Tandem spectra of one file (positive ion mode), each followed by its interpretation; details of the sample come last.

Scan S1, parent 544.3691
ms2 = {70.0656: 4.55, 89.0596: (21.26, "C4H9O2+"), 133.0860: (12.06, "C6H13O3+"), 134.9533: 3.52, 139.1111: 3.29, 155.0701: (5.33, "C8H11O3+"), 183.1380: (12.82, "C11H19O2+"), 201.1483: (100.00, "C11H21O3+"), 383.3563: 3.22, 440.8376: 3.62}
Assignment: Likely formula C25H50O11 ([M+NH4]+, ion C25H54NO11+). Estimated probability 0.98. It comes off at 4.1 min.
Chance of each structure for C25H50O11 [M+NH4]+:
- O=C(CCCCCCCCO)OCCOCCOCCOCCOCCOCCOCCOCCO (in silico): 0.19
- none of these: 0.81

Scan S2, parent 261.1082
ms2 = {59.0497: (6.22, "C3H7O+"), 74.0603: (4.72, "C3H8NO+"), 102.0548: (4.91, "C4H8NO2+"), 109.0286: (4.06, "C6H5O2+"), 120.0657: (11.66, "C4H10NO3+"), 120.0810: (2.93, "C8H10N+"), 127.0395: (2.85, "C6H7O3+"), 141.0538: (3.59, "C7H9O3+"), 185.9666: 2.72, 261.1089: (100.00, "C10H17N2O6+ (precursor)")}
Assignment: Ion formula probably C10H17N2O6+. Class: Carboxylic acids and derivatives. Estimated probability 0.51. It comes off at 4.1 min.

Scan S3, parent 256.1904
ms2 = {70.0655: (11.00, "C4H8N+"), 81.0700: (6.82, "C6H9+"), 88.0758: (5.56, "C4H10NO+"), 98.0599: (3.55, "C5H8NO+"), 123.1165: (3.51, "C9H15+"), 220.1693: (5.55, "C14H22NO+"), 232.9289: 2.67, 238.1802: (60.50, "C14H24NO2+"), 239.1839: 4.53, 256.1906: (100.00, "C14H26NO3+ (precursor)")}
Assignment: Likely formula C14H25NO3 ([M+H]+, ion C14H26NO3+). Estimated probability 0.81. It comes off at 4.4 min.

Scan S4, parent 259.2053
ms2 = {105.0699: (37.67, "C8H9+"), 143.0857: (21.51, "C11H11+"), 145.1010: (34.28, "C11H13+"), 147.1166: (22.39, "C11H15+"), 161.1326: (34.38, "C12H17+"), 171.1165: (21.74, "C13H15+"), 173.1326: (29.76, "C13H17+"), 185.1319: (19.74, "C14H17+"), 241.1950: (35.30, "C18H25+"), 259.2057: (100.00, "C18H27O+ (precursor)")}
Assignment: Ion formula C18H27O+; adduct and structure open. Class: Fatty Acyls. Estimated probability 1.00. It comes off at 4.4 min.

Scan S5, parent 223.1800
ms2 = {81.0700: (10.70, "C6H9+"), 93.0698: (8.51, "C7H9+"), 95.0854: (22.19, "C7H11+"), 107.0856: (22.58, "C8H11+"), 109.1013: (8.56, "C8H13+"), 123.0915: (72.56, "C7H11N2+"), 176.9805: 10.93, 199.9969: 13.06, 205.1703: (96.09, "C13H21N2+"), 223.1820: (100.00, "C13H23N2O+ (precursor)")}
Assignment: Ion formula C13H23N2O+; adduct and structure open. Estimated probability 0.92. It comes off at 4.4 min.
Chance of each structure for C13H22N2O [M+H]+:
- 2-[2-(2-hydroxycyclohexyl)piperidin-1-yl]acetonitrile, N#CCN1CCCCC1C1CCCCC1O: 0.30
- none of these: 0.70

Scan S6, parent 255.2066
ms2 = {67.0546: (5.30, "C5H7+"), 69.0702: (6.15, "C5H9+"), 81.0699: (6.28, "C6H9+"), 84.0809: (19.02, "C5H10N+"), 109.1012: (12.66, "C8H13+"), 129.1022: (100.00, "C6H13N2O+"), 135.1168: (5.51, "C10H15+"), 232.9281: 6.95, 237.1843: 4.40, 255.2061: (6.15, "C14H27N2O2+ (precursor)")}
Assignment: Ion formula C14H27N2O2+; adduct and structure open. Class: Carboxylic acids and derivatives. Estimated probability 0.99. It comes off at 4.5 min.

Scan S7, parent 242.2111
ms2 = {59.0496: (10.79, "C3H7O+"), 69.0701: (3.02, "C5H9+"), 70.0654: (6.74, "C4H8N+"), 81.0701: (4.68, "C6H9+"), 95.0855: (4.63, "C7H11+"), 103.0754: (4.63, "C5H11O2+"), 141.0546: 3.31, 185.0809: 3.21, 224.2010: (16.35, "C14H26NO+"), 242.2114: (100.00, "C14H28NO2+ (precursor)")}
Assignment: Likely formula C14H27NO2 ([M+H]+, ion C14H28NO2+). Estimated probability 0.72. It comes off at 4.5 min.

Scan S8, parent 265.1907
ms2 = {81.0701: (4.36, "C6H9+"), 95.0854: (5.84, "C7H11+"), 123.0917: (5.81, "C7H11N2+"), 135.0915: (4.90, "C8H11N2+"), 139.0868: 3.96, 149.1075: 3.96, 219.1863: (14.04, "C14H23N2+"), 247.1804: (100.00, "C15H23N2O+"), 248.1843: 5.82, 265.1911: (86.77, "C15H25N2O2+ (precursor)")}
Assignment: Ion formula C15H25N2O2+; adduct and structure open. Estimated probability 1.00. It comes off at 4.6 min.

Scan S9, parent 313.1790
ms2 = {95.0491: (5.15, "C6H7O+"), 95.0855: (5.91, "C7H11+"), 145.0648: (4.95, "C10H9O+"), 157.1016: (8.01, "C12H13+"), 159.0804: (92.58, "C11H11O+"), 170.0965: 16.33, 185.0960: (14.78, "C13H13O+"), 252.1516: 5.51, 267.1750: (8.45, "C19H23O+"), 313.1795: (100.00, "C20H25O3+ (precursor)")}
Assignment: Ion formula C20H25O3+; adduct and structure open. Estimated probability 0.99. It comes off at 4.6 min.

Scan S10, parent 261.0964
ms2 = {59.0496: (100.00, "C3H7O+"), 71.0132: (25.17, "C3H3O2+"), 81.0336: (30.91, "C5H5O+"), 103.0751: (26.15, "C5H11O2+"), 109.0284: (31.10, "C6H5O2+"), 111.0439: (21.50, "C6H7O2+"), 113.0597: (19.12, "C6H9O2+"), 127.0388: (19.08, "C6H7O3+"), 141.0545: (42.99, "C7H9O3+"), 185.0814: (27.56, "C9H13O4+")}
Assignment: Ion formula C11H17O7+; adduct and structure open. Estimated probability 0.99. It comes off at 4.9 min.

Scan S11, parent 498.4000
ms2 = {69.0702: (26.66, "C5H9+"), 89.0596: (100.00, "C4H9O2+"), 97.1012: (14.12, "C7H13+"), 111.1168: (14.70, "C8H15+"), 133.0861: (59.33, "C6H13O3+"), 171.1380: (7.67, "C10H19O2+"), 283.1748: (30.35, "C12H27O7+"), 318.3415: 8.08, 363.9916: 9.67, 463.3620: (14.34, "C25H51O7+")}
Assignment: Likely formula C25H52O8 ([M+NH4]+, ion C25H56NO8+). Estimated probability 0.96. It comes off at 5.3 min.
Chance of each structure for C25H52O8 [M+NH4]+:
- CCCCCCCCCCCC(O)COCCOCCOCCOCCOCCOCCO (in silico): 0.08
- CCCCCCCCCCC(O)CCOCCOCCOCCOCCOCCOCCO (in silico): 0.05
- none of these: 0.87

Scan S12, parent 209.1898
ms2 = {57.0703: (11.98, "C4H9+"), 83.0858: (13.50, "C6H11+"), 85.1013: (23.50, "C6H13+"), 95.0855: (17.87, "C7H11+"), 107.0855: (13.95, "C8H11+"), 109.1013: (11.04, "C8H13+"), 125.0962: (18.24, "C8H13O+"), 135.1167: (22.14, "C10H15+"), 153.1273: (15.54, "C10H17O+"), 209.1900: (100.00, "C14H25O+ (precursor)")}
Assignment: Ion formula C14H25O+; adduct and structure open. Estimated probability 1.00. It comes off at 5.3 min.
Chance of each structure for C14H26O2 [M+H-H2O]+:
- 2,4,7,9-Tetramethyl-5-decyne-4,7-diol, CC(C)CC(C)(O)C#CC(C)(O)CC(C)C: 0.21
- none of these: 0.79

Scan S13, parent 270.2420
ms2 = {71.0494: (5.46, "C4H7O+"), 73.0651: (17.41, "C4H9O+"), 81.0338: (5.67, "C5H5O+"), 95.0857: (6.79, "C7H11+"), 97.0284: (8.43, "C5H5O2+"), 125.0601: (5.90, "C7H9O2+"), 141.0544: 5.60, 199.0963: 5.91, 252.2319: (24.19, "C16H30NO+"), 270.2430: (100.00, "C16H32NO2+ (precursor)")}
Assignment: Ion formula C16H32NO2+; adduct and structure open. Estimated probability 0.96. It comes off at 5.4 min.
Chance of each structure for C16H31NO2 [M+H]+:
- CC(=O)CCCCCCCCC1CCC(O)C(C)N1 (in silico): 0.12
- none of these: 0.88

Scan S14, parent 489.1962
ms2 = {71.0494: (30.47, "C4H7O+"), 81.0336: (85.64, "C5H5O+"), 95.0492: (33.62, "C6H7O+"), 99.0444: (48.80, "C5H7O2+"), 109.0283: (80.22, "C6H5O2+"), 111.0439: (53.03, "C6H7O2+"), 113.0599: (55.42, "C6H9O2+"), 125.0597: (32.89, "C7H9O2+"), 141.0547: (100.00, "C7H9O3+"), 155.0703: (38.94, "C8H11O3+")}
Assignment: Ion formula probably C22H33O12+. Estimated probability 0.81. It comes off at 5.5 min.

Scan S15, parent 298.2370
ms2 = {70.0654: (18.95, "C4H8N+"), 81.0336: (11.79, "C5H5O+"), 88.0758: (10.49, "C4H10NO+"), 98.0600: (10.76, "C5H8NO+"), 109.0285: (10.91, "C6H5O2+"), 109.1011: (12.87, "C8H13+"), 111.0439: (8.32, "C6H7O2+"), 116.0705: (8.01, "C5H10NO2+"), 224.1648: (31.18, "C13H22NO2+"), 298.2373: (100.00, "C17H32NO3+ (precursor)")}
Assignment: Ion formula C17H32NO3+; adduct and structure open. Estimated probability 0.99. It comes off at 6.3 min.

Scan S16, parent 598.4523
ms2 = {57.0339: (100.00, "C3H5O+"), 59.0496: (28.74, "C3H7O+"), 99.0804: (22.60, "C6H11O+"), 115.0754: (20.31, "C6H11O2+"), 117.0910: (5.48, "C6H13O2+"), 157.1222: (39.38, "C9H17O2+"), 159.8044: 6.34, 189.0374: 4.84, 302.2843: (5.04, "C21H36N+"), 336.1954: 4.95}
Assignment: Likely formula C30H60O10 ([M+NH4]+, ion C30H64NO10+). Class: Organooxygen compounds. Estimated probability 0.94. It comes off at 6.3 min.
Chance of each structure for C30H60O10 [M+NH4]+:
- C=CCOCC(C)OCC(C)OCC(C)OCC(C)OCC(C)OCC(C)OCC(C)OCC(C)OCC(C)O (in silico): 0.18
- C=CCOC(C)COC(C)COC(C)COC(C)COC(C)COC(C)COC(C)COC(C)COC(C)CO (in silico): 0.05
- none of these: 0.77

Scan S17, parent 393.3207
ms2 = {57.0704: (45.95, "C4H9+"), 71.0857: (30.44, "C5H11+"), 85.1012: (44.51, "C6H13+"), 89.0598: 100.00, 97.1013: (6.05, "C7H13+"), 133.0859: 49.61, 177.1122: 4.92, 239.1488: (15.30, "C10H23O6+"), 266.1084: 4.51, 386.9626: 4.91}
Assignment: Ion formula C21H45O6+; adduct and structure open. Class: Organooxygen compounds. Estimated probability 1.00. It comes off at 6.4 min.

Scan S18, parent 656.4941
ms2 = {57.0340: (100.00, "C3H5O+"), 59.0496: (30.69, "C3H7O+"), 99.0804: (8.16, "C6H11O+"), 108.9247: 5.01, 115.0752: (6.82, "C6H11O2+"), 139.8857: 5.60, 157.1225: (29.52, "C9H17O2+"), 231.9761: 6.43}
Assignment: Likely formula C33H66O11 ([M+NH4]+, ion C33H70NO11+). Class: Organooxygen compounds. Estimated probability 0.95. It comes off at 6.7 min.
Chance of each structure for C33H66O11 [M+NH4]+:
- C=CCOCC(C)OCC(C)OCC(C)OCC(C)OCC(C)OCC(C)OCC(C)OCC(C)OCC(C)OCC(C)O (in silico): 0.10
- C=CCOC(C)COC(C)COC(C)COC(C)COC(C)COC(C)COC(C)COC(C)COC(C)COC(C)CO (in silico): 0.08
- CCC(C)(C)C(=O)OCC(C)OCC(C)OCC(C)OCC(C)OCC(C)OCC(C)OCC(C)OCC(C)OCC(C)O: 0.03
- C=CCOCCCOCCCOCCCOCCCOCCCOCCCOCCCOCCCOCCCOCC(C)O: 0.03
- none of these: 0.76

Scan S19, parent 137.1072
ms2 = {70.9421: 9.91, 81.0700: (4.00, "C6H9+"), 95.0603: (6.75, "C5H7N2+"), 95.0853: (8.03, "C7H11+"), 96.0804: (3.47, "C6H10N+"), 109.0764: (15.82, "C6H9N2+"), 110.0600: 3.09, 111.9683: 7.81, 121.0763: (3.02, "C7H9N2+"), 137.1072: (100.00, "C8H13N2+ (precursor)")}
Assignment: Ion formula C8H13N2+; adduct and structure open. Estimated probability 0.94. It comes off at 7.4 min.

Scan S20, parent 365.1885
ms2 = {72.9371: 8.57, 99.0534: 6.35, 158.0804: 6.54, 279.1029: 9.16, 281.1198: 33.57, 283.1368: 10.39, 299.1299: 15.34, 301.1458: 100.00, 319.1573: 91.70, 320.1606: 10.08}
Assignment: No annotation. It comes off at 7.5 min.

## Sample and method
Species: Homo sapiens
MS platform: Q Exactive
Material: saliva
Time: 19:00 h
Extract: 80% methanol
Data set: SEED - Saliva Dataset
Accession: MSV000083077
